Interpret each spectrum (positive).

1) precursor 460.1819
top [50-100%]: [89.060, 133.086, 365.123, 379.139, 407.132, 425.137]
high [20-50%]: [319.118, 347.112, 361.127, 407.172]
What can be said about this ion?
Likely formula C20H26O11 ([M+NH4]+, ion C20H30NO11+). Estimated probability 0.94. RT = 4.7 min.
Fragment ions: 89.060 C4H9O2+; 133.086 C6H13O3+; 319.118 C17H19O6+; 347.112 C18H19O7+; 361.127 C19H21O7+; 365.123 C18H21O8+; 379.139 C19H23O8+

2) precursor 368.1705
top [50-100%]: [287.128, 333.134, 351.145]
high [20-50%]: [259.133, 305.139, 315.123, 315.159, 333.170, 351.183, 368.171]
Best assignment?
The ion is C18H26NO7+. Estimated probability 1.00. RT = 4.7 min.
Fragment ions: 259.133 C16H19O3+; 287.128 C17H19O4+; 305.139 C17H21O5+; 315.123 C18H19O5+; 333.134 C18H21O6+; 351.145 C18H23O7+; 368.171 C18H26NO7+ precursor

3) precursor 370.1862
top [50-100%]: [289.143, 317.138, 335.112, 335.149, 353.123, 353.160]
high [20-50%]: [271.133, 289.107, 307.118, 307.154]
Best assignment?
Likely formula C18H24O7 ([M+NH4]+, ion C18H28NO7+). Estimated probability 1.00. RT = 4.7 min.
Fragment ions: 271.133 C17H19O3+; 289.107 C16H17O5+; 289.143 C17H21O4+; 307.118 C16H19O6+; 307.154 C17H23O5+; 317.138 C18H21O5+; 335.149 C18H23O6+; 353.160 C18H25O7+

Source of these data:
Source given for the study: Ocean Environmental Samples
MS platform: Q Exactive
Method: Q Exactive
Dataset: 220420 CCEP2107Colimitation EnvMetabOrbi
